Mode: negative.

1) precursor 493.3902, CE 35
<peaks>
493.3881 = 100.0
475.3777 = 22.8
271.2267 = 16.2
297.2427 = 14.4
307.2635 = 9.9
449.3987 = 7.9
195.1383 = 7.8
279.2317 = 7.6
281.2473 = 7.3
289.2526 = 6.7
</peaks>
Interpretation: The ion is C30H53O5-. Eluted at 1.3 min.
Peak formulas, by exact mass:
- 493.3881: C30H53O5- (precursor)
- 475.3777: C30H51O4- loss of H2O
- 449.3987: C29H53O3- loss of CO2
- 307.2635: C20H35O2-
- 297.2427: C18H33O3-
- 289.2526: C20H33O-
- 281.2473: C18H33O2-
- 279.2317: C18H31O2-
- 271.2267: C16H31O3-
- 195.1383: C12H19O2-

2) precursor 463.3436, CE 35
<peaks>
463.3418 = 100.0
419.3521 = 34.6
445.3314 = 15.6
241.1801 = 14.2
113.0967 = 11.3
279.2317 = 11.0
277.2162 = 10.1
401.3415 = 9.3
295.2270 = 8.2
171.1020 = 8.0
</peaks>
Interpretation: Ion C28H47O5-, likely [M-H]- of C28H48O5; structure open. Eluted at 1.4 min.
Peak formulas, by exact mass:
- 463.3418: C28H47O5- (precursor)
- 445.3314: C28H45O4- loss of H2O
- 419.3521: C27H47O3- loss of CO2
- 401.3415: C27H45O2- loss of CH2O3
- 295.2270: C18H31O3-
- 279.2317: C18H31O2-
- 277.2162: C18H29O2-
- 241.1801: C14H25O3-
- 171.1020: C9H15O3-
- 113.0967: C7H13O-

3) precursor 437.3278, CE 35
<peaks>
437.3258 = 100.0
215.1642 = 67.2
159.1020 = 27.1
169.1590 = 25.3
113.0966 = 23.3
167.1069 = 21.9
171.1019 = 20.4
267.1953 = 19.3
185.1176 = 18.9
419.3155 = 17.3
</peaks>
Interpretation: Best ion formula, uncertain: C26H45O5-. Eluted at 1.4 min.
Peak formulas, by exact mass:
- 437.3258: C26H45O5- (precursor)
- 419.3155: C26H43O4- loss of H2O
- 267.1953: C16H27O3-
- 215.1642: C12H23O3-
- 185.1176: C10H17O3-
- 171.1019: C9H15O3-
- 169.1590: C11H21O-
- 167.1069: C10H15O2-
- 159.1020: C8H15O3-
- 113.0966: C7H13O-

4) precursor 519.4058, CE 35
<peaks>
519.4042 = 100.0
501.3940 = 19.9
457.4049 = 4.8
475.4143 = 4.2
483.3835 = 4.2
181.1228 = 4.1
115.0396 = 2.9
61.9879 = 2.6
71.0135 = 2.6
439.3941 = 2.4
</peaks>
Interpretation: The ion is C32H55O5-. Eluted at 1.4 min.
Peak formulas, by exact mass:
- 519.4042: C32H55O5- (precursor)
- 501.3940: C32H53O4- loss of H2O
- 483.3835: C32H51O3- loss of 2 H2O
- 475.4143: C31H55O3- loss of CO2
- 181.1228: C11H17O2-
- 115.0396: C5H7O3-
- 71.0135: C3H3O2-

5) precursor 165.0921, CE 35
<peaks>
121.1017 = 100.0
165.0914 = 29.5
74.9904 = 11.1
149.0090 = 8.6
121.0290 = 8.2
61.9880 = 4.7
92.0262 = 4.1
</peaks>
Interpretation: Ion C10H13O2-, likely [M-H]- of C10H14O2; structure open. Eluted at 1.4 min.
Peak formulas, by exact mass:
- 165.0914: C10H13O2- (precursor)
- 121.1017: C9H13- loss of CO2
- 121.0290: C7H5O2- loss of C3H8

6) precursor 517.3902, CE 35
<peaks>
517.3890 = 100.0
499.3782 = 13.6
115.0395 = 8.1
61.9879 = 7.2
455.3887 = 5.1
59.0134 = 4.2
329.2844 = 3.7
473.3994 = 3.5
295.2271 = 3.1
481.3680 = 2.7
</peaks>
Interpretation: The ion is C32H53O5-. Eluted at 1.4 min.
Peak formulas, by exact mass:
- 517.3890: C32H53O5- (precursor)
- 499.3782: C32H51O4- loss of H2O
- 329.2844: C23H37O-
- 295.2271: C18H31O3-
- 115.0395: C5H7O3-
- 59.0134: C2H3O2-

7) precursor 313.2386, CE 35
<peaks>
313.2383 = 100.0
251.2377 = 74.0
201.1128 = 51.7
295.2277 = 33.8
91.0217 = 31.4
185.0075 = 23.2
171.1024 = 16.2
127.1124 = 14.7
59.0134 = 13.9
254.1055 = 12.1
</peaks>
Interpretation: Ion C18H33O4-, likely [M-H]- of C18H34O4; structure open. Class: Fatty Acyls. Eluted at 1.4 min.
Peak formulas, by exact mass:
- 313.2383: C18H33O4- (precursor)
- 251.2377: C17H31O- loss of CH2O3
- 201.1128: C10H17O4-
- 171.1024: C9H15O3-
- 127.1124: C8H15O-
- 59.0134: C2H3O2-

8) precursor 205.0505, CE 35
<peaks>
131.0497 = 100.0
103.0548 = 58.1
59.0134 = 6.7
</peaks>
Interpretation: Ion C11H9O4-, likely [M-H]- of C11H10O4; structure open. Eluted at 1.4 min.
Peak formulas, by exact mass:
- 131.0497: C9H7O- loss of C2H2O3
- 103.0548: C8H7-
- 59.0134: C2H3O2-

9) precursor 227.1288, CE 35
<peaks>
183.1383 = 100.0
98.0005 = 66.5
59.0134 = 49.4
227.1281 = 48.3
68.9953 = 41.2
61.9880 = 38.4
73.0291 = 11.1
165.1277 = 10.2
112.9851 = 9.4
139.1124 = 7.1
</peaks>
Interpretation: The ion is C12H19O4-. Eluted at 1.4 min.
Peak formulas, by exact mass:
- 227.1281: C12H19O4- (precursor)
- 183.1383: C11H19O2- loss of CO2
- 165.1277: C11H17O- loss of CH2O3
- 139.1124: C9H15O- loss of C3H4O3
- 98.0005: C4H2O3-•
- 73.0291: C3H5O2-
- 59.0134: C2H3O2-

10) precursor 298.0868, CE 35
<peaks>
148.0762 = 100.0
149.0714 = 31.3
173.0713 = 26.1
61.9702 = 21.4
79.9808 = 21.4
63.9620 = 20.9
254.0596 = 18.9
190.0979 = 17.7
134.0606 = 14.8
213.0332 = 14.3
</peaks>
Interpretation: The ion is C12H16N3O4S-. Eluted at 1.5 min.
Peak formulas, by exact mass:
- 254.0596: C10H12N3O3S- loss of C2H4O
- 213.0332: C8H9N2O3S- loss of C4H7NO
- 190.0979: C10H12N3O-
- 173.0713: C10H9N2O-
- 149.0714: C8H9N2O-
- 148.0762: C9H10NO-
- 134.0606: C8H8NO-

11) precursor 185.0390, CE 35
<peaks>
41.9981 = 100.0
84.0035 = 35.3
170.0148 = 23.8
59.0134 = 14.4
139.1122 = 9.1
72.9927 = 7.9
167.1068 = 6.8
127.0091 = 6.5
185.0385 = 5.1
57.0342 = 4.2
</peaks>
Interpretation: Ion C7H9N2O2S-, likely [M-H]- of C7H10N2O2S; structure open. Eluted at 1.5 min.
Peak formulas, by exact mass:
- 185.0385: C7H9N2O2S- (precursor)
- 170.0148: C6H6N2O2S-•
- 59.0134: C2H3O2-
- 57.0342: C3H5O-
- 41.9981: CNO-

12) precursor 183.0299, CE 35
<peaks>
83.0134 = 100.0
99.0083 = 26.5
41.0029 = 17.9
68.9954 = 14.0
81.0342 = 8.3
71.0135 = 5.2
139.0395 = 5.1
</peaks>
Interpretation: The ion is C8H7O5-. Eluted at 1.6 min.
Peak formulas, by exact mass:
- 139.0395: C7H7O3- loss of CO2
- 99.0083: C4H3O3- loss of C4H4O2
- 83.0134: C4H3O2-
- 81.0342: C5H5O-
- 71.0135: C3H3O2-
- 41.0029: C2HO-

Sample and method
Species: Homo sapiens
Instrument: Thermo Orbitrap Fusion Lumos Tribrid
Preparation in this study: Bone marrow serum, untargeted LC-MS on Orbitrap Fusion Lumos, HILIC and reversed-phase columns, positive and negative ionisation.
Sample metadata: time: day 28 after CAR T infusion; treatment: CD19 CAR T cell therapy; method: HILIC negative; clinical group: leukemia, short-term responder to CD19 CAR T therapy; material: bone marrow serum
Title: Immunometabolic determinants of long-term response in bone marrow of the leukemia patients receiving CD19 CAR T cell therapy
